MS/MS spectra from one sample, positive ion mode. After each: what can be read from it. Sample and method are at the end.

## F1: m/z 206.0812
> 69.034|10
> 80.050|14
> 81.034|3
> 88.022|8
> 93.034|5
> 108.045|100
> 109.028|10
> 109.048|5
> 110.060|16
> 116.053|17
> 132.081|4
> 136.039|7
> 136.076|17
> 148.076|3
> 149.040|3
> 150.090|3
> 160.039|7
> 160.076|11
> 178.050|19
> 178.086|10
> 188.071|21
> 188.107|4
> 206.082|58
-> The ion is C11H12NO3+. Observed at 33 s.
Fragment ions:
  m/z 69.034 C4H5O+ loss of C7H7NO2
  m/z 80.050 C5H6N+ loss of C6H6O3
  m/z 93.034 C6H5O+ loss of C5H7NO2
  m/z 108.045 C6H6NO+ loss of C5H6O2
  m/z 109.028 C6H5O2+ loss of C5H7NO
  m/z 110.060 C6H8NO+ loss of C5H4O2
  m/z 136.039 C7H6NO2+ loss of C4H6O
  m/z 136.076 C8H10NO+ loss of C3H2O2
  m/z 160.039 C9H6NO2+ loss of C2H6O
  m/z 160.076 C10H10NO+ loss of CH2O2
  m/z 178.050 C9H8NO3+ loss of C2H4
  m/z 178.086 C10H12NO2+ loss of CO
  m/z 188.071 C11H10NO2+ loss of H2O
  m/z 206.082 precursor

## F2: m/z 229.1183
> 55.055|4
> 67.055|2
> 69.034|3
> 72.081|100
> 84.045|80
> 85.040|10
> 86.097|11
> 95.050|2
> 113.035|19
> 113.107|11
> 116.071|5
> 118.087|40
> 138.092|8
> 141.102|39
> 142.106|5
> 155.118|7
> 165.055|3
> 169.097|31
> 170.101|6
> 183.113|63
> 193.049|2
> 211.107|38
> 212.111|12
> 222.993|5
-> The ion is C10H17N2O4+. Likely class: Carboxylic acids and derivatives. Observed at 34 s.
Fragment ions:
  m/z 55.055 C4H7+ loss of C6H10N2O4
  m/z 72.081 C4H10N+ loss of C6H7NO4
  m/z 84.045 C4H6NO+ loss of C6H11NO3
  m/z 85.040 C3H5N2O+ loss of C7H12O3
  m/z 86.097 C5H12N+ loss of C5H5NO4
  m/z 113.035 C4H5N2O2+ loss of C6H12O2
  m/z 113.107 C6H13N2+ loss of C4H4O4
  m/z 116.071 C5H10NO2+ loss of C5H7NO2
  m/z 118.087 C5H12NO2+ loss of C5H5NO2
  m/z 138.092 C8H12NO+ loss of C2H5NO3
  m/z 141.102 C7H13N2O+ loss of C3H4O3
  m/z 155.118 C8H15N2O+ loss of C2H2O3
  m/z 169.097 C8H13N2O2+ loss of C2H4O2
  m/z 183.113 C9H15N2O2+ loss of CH2O2
  m/z 211.107 C10H15N2O3+ loss of H2O
Candidates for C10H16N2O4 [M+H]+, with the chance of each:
  29% Pyroglutamylvaline, CC(C)C(NC(=O)C1CCC(=O)N1)C(=O)O
  7% 3-(3,6-dioxo-5-propan-2-ylpiperazin-2-yl)propanoic acid, CC(C)C1NC(=O)C(CCC(=O)O)NC1=O
  64% something else

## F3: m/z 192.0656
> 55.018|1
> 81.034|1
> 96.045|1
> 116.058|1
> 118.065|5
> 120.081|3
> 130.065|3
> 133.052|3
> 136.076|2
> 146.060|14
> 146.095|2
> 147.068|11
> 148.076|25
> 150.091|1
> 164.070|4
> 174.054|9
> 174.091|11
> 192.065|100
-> The ion is C10H10NO3+. Observed at 34 s.
Fragment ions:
  m/z 55.018 C3H3O+ loss of C7H7NO2
  m/z 81.034 C5H5O+ loss of C5H5NO2
  m/z 96.045 C5H6NO+ loss of C5H4O2
  m/z 118.065 C8H8N+ loss of C2H2O3
  m/z 120.081 C8H10N+ loss of C2O3
  m/z 130.065 C9H8N+ loss of CH2O3
  m/z 133.052 C8H7NO+•
  m/z 136.076 C8H10NO+ loss of C2O2
  m/z 146.060 C9H8NO+ loss of CH2O2
  m/z 147.068 C9H9NO+•
  m/z 148.076 C9H10NO+ loss of CO2
  m/z 164.070 C9H10NO2+ loss of CO
  m/z 192.065 precursor

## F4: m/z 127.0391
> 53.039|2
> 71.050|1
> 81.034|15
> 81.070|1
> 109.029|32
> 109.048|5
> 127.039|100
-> The ion is C6H7O3+. Observed at 35 s.
Fragment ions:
  m/z 53.039 C4H5+ loss of C2H2O3
  m/z 81.034 C5H5O+ loss of CH2O2
  m/z 109.029 C6H5O2+ loss of H2O
  m/z 127.039 precursor

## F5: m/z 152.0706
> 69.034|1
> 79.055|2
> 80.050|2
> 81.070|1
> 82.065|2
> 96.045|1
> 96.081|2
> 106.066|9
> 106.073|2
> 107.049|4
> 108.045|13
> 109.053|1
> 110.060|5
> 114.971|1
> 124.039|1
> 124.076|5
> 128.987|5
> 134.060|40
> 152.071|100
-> The ion is C8H10NO2+. Possibly formed in the source. Observed at 36 s.
Fragment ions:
  m/z 79.055 C6H7+ loss of C2H3NO2
  m/z 80.050 C5H6N+ loss of C3H4O2
  m/z 82.065 C5H8N+ loss of C3H2O2
  m/z 96.081 C6H10N+ loss of C2O2
  m/z 106.066 C7H8N+ loss of CH2O2
  m/z 107.049 C7H7O+ loss of CH3NO
  m/z 108.045 C6H6NO+ loss of C2H4O
  m/z 110.060 C6H8NO+ loss of C2H2O
  m/z 124.076 C7H10NO+ loss of CO
  m/z 134.060 C8H8NO+ loss of H2O
  m/z 152.071 precursor

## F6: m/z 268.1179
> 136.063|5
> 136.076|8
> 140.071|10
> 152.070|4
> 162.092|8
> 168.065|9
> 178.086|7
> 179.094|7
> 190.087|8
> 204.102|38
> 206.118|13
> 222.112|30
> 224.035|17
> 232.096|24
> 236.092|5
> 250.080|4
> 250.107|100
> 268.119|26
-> C13H18NO5+; most likely C13H17NO5 as [M+H]+. No structure assigned. Observed at 36 s.
Fragment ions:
  m/z 136.076 C8H10NO+ loss of C5H8O4
  m/z 140.071 C7H10NO2+ loss of C6H8O3
  m/z 162.092 C10H12NO+ loss of C3H6O4
  m/z 168.065 C8H10NO3+ loss of C5H8O2
  m/z 178.086 C10H12NO2+ loss of C3H6O3
  m/z 190.087 C11H12NO2+ loss of C2H6O3
  m/z 204.102 C12H14NO2+ loss of CH2O2 + H2O
  m/z 206.118 C12H16NO2+ loss of CH2O3
  m/z 222.112 C12H16NO3+ loss of CH2O2
  m/z 232.096 C13H14NO3+ loss of 2 H2O
  m/z 236.092 C12H14NO4+ loss of CH4O
  m/z 250.107 C13H16NO4+ loss of H2O
  m/z 268.119 precursor

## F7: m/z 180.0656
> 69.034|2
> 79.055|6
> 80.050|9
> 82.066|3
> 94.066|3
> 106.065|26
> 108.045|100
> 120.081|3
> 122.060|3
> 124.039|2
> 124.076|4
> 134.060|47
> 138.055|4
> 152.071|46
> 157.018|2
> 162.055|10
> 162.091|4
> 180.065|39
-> The ion is C9H10NO3+. Observed at 36 s.
Fragment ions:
  m/z 79.055 C6H7+ loss of C3H3NO3
  m/z 80.050 C5H6N+ loss of C4H4O3
  m/z 106.065 C7H8N+ loss of C2H2O3
  m/z 108.045 C6H6NO+ loss of C3H4O2
  m/z 124.076 C7H10NO+ loss of C2O2
  m/z 134.060 C8H8NO+ loss of CH2O2
  m/z 152.071 C8H10NO2+ loss of CO
  m/z 162.055 C9H8NO2+ loss of H2O
  m/z 180.065 precursor

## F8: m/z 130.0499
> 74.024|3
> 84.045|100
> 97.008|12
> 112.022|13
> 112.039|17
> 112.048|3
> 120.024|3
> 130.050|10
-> C5H8NO3+; most likely C5H7NO3 as [M+H]+. No structure assigned. Observed at 37 s.
Fragment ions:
  m/z 84.045 C4H6NO+ loss of CH2O2
  m/z 112.039 C5H6NO2+ loss of H2O
  m/z 130.050 precursor
Candidates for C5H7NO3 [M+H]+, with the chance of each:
  18% Pyroglutamic acid, O=C1CCC(C(=O)O)N1
  4% 2-(3-oxoaziridin-2-yl)propanoic acid, CC(C(=O)O)C1NC1=O
  78% something else

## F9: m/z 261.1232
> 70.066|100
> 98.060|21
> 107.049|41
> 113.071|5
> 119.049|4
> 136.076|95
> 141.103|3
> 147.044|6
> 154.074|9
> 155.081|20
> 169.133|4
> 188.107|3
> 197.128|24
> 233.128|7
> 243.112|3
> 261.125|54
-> Level 2: cyclo(tyrosyl-prolyl) | C14H16N2O3 | [M+H]+ | O=C1C(Cc2ccc(O)cc2)N=C(O)C2CCCN12. (Organic acids and derivatives / Carboxylic acids and derivatives). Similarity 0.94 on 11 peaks. Observed at 37 s.
Fragment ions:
  m/z 70.066 C4H8N+ pyrrolinium (proline/pyrrolidine immonium)
  m/z 98.060 C5H8NO+ loss of C9H9NO2
  m/z 107.049 C7H7O+ hydroxybenzyl
  m/z 113.071 C5H9N2O+ loss of C9H8O2
  m/z 119.049 C8H7O+ loss of C6H10N2O2
  m/z 136.076 C8H10NO+ tyrosine immonium
  m/z 147.044 C9H7O2+ loss of C5H10N2O
  m/z 155.081 C7H11N2O2+ from *C1N=C(O)C2CCCN2C1=O
  m/z 188.107 C12H14NO+ loss of C2H3NO2
  m/z 233.128 C13H17N2O2+ loss of CO
  m/z 261.125 precursor

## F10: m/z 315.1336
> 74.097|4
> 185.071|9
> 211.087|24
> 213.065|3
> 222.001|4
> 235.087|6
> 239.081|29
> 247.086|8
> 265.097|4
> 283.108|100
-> C17H19N2O4+; most likely C17H18N2O4 as [M+H]+. No structure assigned. Likely class: Harmala alkaloids. Observed at 38 s.
Fragment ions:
  m/z 74.097 C4H12N+
  m/z 185.071 C11H9N2O+ loss of C6H10O3
  m/z 211.087 C13H11N2O+ loss of C4H8O3
  m/z 235.087 C15H11N2O+ loss of C2H8O3
  m/z 239.081 C14H11N2O2+ loss of C3H8O2
  m/z 247.086 C16H11N2O+ loss of CH8O3
  m/z 265.097 C16H13N2O2+ loss of CH6O2
  m/z 283.108 C16H15N2O3+ loss of CH4O
Candidates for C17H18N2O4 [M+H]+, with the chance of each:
  18% COC(CC(=O)c1nccc2c1[nH]c1ccccc12)C(O)CO (in silico)
  82% something else

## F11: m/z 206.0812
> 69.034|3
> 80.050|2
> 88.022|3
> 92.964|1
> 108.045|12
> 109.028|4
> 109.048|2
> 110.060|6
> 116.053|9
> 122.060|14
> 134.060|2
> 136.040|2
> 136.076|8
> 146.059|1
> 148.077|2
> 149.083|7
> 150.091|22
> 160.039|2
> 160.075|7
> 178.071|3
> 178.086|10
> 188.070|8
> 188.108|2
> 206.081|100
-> The ion is C11H12NO3+. Observed at 39 s.
Fragment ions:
  m/z 69.034 C4H5O+ loss of C7H7NO2
  m/z 80.050 C5H6N+ loss of C6H6O3
  m/z 108.045 C6H6NO+ loss of C5H6O2
  m/z 109.028 C6H5O2+ loss of C5H7NO
  m/z 110.060 C6H8NO+ loss of C5H4O2
  m/z 122.060 C7H8NO+ loss of C4H4O2
  m/z 134.060 C8H8NO+ loss of C3H4O2
  m/z 136.040 C7H6NO2+ loss of C4H6O
  m/z 136.076 C8H10NO+ loss of C3H2O2
  m/z 146.059 C9H8NO+ loss of C2H4O2
  m/z 148.077 C9H10NO+ loss of C2H2O2
  m/z 149.083 C9H11NO+•
  m/z 150.091 C9H12NO+ loss of C2O2
  m/z 160.039 C9H6NO2+ loss of C2H6O
  m/z 160.075 C10H10NO+ loss of CH2O2
  m/z 178.086 C10H12NO2+ loss of CO
  m/z 188.070 C11H10NO2+ loss of H2O
  m/z 206.081 precursor

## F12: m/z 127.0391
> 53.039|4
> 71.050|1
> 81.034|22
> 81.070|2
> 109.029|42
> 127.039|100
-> The ion is C6H7O3+. Observed at 40 s.
Fragment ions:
  m/z 53.039 C4H5+ loss of C2H2O3
  m/z 81.034 C5H5O+ loss of CH2O2
  m/z 109.029 C6H5O2+ loss of H2O
  m/z 127.039 precursor

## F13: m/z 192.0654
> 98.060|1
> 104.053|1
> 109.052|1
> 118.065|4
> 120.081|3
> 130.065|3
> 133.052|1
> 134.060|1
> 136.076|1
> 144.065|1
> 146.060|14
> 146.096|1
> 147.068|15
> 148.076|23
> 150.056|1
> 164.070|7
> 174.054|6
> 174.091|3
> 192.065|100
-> C10H10NO3+; most likely C10H9NO3 as [M+H]+. No structure assigned. Observed at 40 s.
Fragment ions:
  m/z 118.065 C8H8N+ loss of C2H2O3
  m/z 120.081 C8H10N+ loss of C2O3
  m/z 130.065 C9H8N+ loss of CH2O3
  m/z 134.060 C8H8NO+ loss of C2H2O2
  m/z 136.076 C8H10NO+ loss of C2O2
  m/z 146.060 C9H8NO+ loss of CH2O2
  m/z 147.068 C9H9NO+•
  m/z 148.076 C9H10NO+ loss of CO2
  m/z 164.070 C9H10NO2+ loss of CO
  m/z 174.054 C10H8NO2+ loss of H2O
  m/z 192.065 precursor

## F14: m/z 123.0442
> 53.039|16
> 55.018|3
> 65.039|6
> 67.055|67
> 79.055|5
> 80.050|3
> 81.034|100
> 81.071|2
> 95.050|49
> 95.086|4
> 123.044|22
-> The ion is C7H7O2+. Observed at 41 s.
Fragment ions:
  m/z 53.039 C4H5+ loss of C3H2O2
  m/z 65.039 C5H5+ loss of C2H2O2
  m/z 67.055 C5H7+ loss of C2O2
  m/z 79.055 C6H7+ loss of CO2
  m/z 81.034 C5H5O+ loss of C2H2O
  m/z 95.050 C6H7O+ loss of CO
  m/z 123.044 precursor

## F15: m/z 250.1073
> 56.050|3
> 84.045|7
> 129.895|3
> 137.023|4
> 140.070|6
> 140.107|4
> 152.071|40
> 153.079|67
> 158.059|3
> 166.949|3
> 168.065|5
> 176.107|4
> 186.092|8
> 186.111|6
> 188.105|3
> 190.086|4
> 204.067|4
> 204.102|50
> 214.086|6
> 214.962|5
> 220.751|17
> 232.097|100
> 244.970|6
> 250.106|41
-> C13H16NO4+; most likely C13H15NO4 as [M+H]+. No structure assigned. Observed at 41 s.
Fragment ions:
  m/z 84.045 C4H6NO+ loss of C9H10O3
  m/z 140.070 C7H10NO2+ loss of C6H6O2
  m/z 152.071 C8H10NO2+ loss of C5H6O2
  m/z 153.079 C8H11NO2+•
  m/z 176.107 C11H14NO+ loss of C2H2O3
  m/z 186.092 C12H12NO+ loss of CH2O2 + H2O
  m/z 204.102 C12H14NO2+ loss of CH2O2
  m/z 214.086 C13H12NO2+ loss of 2 H2O
  m/z 232.097 C13H14NO3+ loss of H2O
  m/z 250.106 precursor

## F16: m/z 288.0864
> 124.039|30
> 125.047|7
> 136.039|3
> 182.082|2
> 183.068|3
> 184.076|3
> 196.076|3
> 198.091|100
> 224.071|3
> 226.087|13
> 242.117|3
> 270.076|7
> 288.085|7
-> C15H14NO5+; most likely C15H13NO5 as [M+H]+. No structure assigned. Observed at 41 s.
Fragment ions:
  m/z 124.039 C6H6NO2+ loss of C9H8O3
  m/z 198.091 C13H12NO+ loss of C2H2O4
  m/z 226.087 C14H12NO2+ loss of CH2O3
  m/z 270.076 C15H12NO4+ loss of H2O
  m/z 288.085 precursor

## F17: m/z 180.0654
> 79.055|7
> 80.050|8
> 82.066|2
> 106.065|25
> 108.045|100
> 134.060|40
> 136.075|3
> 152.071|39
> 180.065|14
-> The ion is C9H10NO3+. Observed at 42 s.
Fragment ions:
  m/z 79.055 C6H7+ loss of C3H3NO3
  m/z 80.050 C5H6N+ loss of C4H4O3
  m/z 106.065 C7H8N+ loss of C2H2O3
  m/z 108.045 C6H6NO+ loss of C3H4O2
  m/z 134.060 C8H8NO+ loss of CH2O2
  m/z 152.071 C8H10NO2+ loss of CO
  m/z 180.065 precursor
Candidates, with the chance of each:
  17% 2-[2-formyl-5-(hydroxymethyl)pyrrol-1-yl]propanoic acid, CC(C(=O)O)n1c(C=O)ccc1CO as [M+H-H2O]+ (in silico)
  4% CC1C(=O)OCc2ccc(C=O)n21 as [M+H]+
  79% something else

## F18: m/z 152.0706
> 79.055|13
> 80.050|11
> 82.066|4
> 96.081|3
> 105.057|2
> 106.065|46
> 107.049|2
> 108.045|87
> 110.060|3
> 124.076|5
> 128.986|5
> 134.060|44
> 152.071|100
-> The ion is C8H10NO2+. Possibly formed in the source. Co-elutes with F15, which gives this ion as a fragment: possibly formed in the source. Observed at 42 s.
Fragment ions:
  m/z 79.055 C6H7+ loss of C2H3NO2
  m/z 80.050 C5H6N+ loss of C3H4O2
  m/z 82.066 C5H8N+ loss of C3H2O2
  m/z 106.065 C7H8N+ loss of CH2O2
  m/z 108.045 C6H6NO+ loss of C2H4O
  m/z 124.076 C7H10NO+ loss of CO
  m/z 134.060 C8H8NO+ loss of H2O
  m/z 152.071 precursor

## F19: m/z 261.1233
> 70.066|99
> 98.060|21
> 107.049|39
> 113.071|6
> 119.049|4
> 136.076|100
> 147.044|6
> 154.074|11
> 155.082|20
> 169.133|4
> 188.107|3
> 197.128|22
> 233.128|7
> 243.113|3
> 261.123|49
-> Neutral formula C14H16N2O3 ([M+H]+); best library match cyclo(tyrosyl-prolyl), SMILES O=C1C(Cc2ccc(O)cc2)N=C(O)C2CCCN12. Belongs to Carboxylic acids and derivatives. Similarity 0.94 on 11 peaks. Observed at 43 s.
Fragment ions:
  m/z 70.066 C4H8N+ pyrrolinium (proline/pyrrolidine immonium)
  m/z 98.060 C5H8NO+ loss of C9H9NO2
  m/z 107.049 C7H7O+ hydroxybenzyl
  m/z 113.071 C5H9N2O+ loss of C9H8O2
  m/z 119.049 C8H7O+ loss of C6H10N2O2
  m/z 136.076 C8H10NO+ tyrosine immonium
  m/z 147.044 C9H7O2+ loss of C5H10N2O
  m/z 154.074 C7H10N2O2+•
  m/z 155.082 C7H11N2O2+ from *C1N=C(O)C2CCCN2C1=O
  m/z 188.107 C12H14NO+ loss of C2H3NO2
  m/z 233.128 C13H17N2O2+ loss of CO
  m/z 261.123 precursor

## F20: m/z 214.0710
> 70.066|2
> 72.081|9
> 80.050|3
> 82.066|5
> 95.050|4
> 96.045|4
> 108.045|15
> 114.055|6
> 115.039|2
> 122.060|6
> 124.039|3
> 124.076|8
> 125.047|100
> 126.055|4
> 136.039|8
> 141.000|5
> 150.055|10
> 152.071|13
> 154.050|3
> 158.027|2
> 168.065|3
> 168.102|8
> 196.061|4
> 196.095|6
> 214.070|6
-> C9H12NO5+; most likely C9H11NO5 as [M+H]+. No structure assigned. Likely class: Carboxylic acids and derivatives. Observed at 43 s.
Fragment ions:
  m/z 82.066 C5H8N+ loss of C4H4O5
  m/z 96.045 C5H6NO+ loss of C4H6O4
  m/z 108.045 C6H6NO+ loss of C3H6O4
  m/z 114.055 C5H8NO2+ loss of C4H4O3
  m/z 122.060 C7H8NO+ loss of C2H4O4
  m/z 124.076 C7H10NO+ loss of C2H2O4
  m/z 125.047 C6H7NO2+•
  m/z 136.039 C7H6NO2+ loss of C2H6O3
  m/z 150.055 C8H8NO2+ loss of CH2O2 + H2O
  m/z 152.071 C8H10NO2+ loss of CH2O3
  m/z 214.070 precursor
Candidates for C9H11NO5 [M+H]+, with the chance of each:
  13% 2-(3,4-dihydroxyanilino)-3-hydroxypropanoic acid, O=C(O)C(CO)Nc1ccc(O)c(O)c1 (in silico)
  87% something else

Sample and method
Listed for the study as a whole: Botrytis cinerea, Bacillus subtilis
Instrument: Q Exactive HF
Method: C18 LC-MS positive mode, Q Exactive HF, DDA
Title: Botrytis-Bacillus - Interaction
Keywords: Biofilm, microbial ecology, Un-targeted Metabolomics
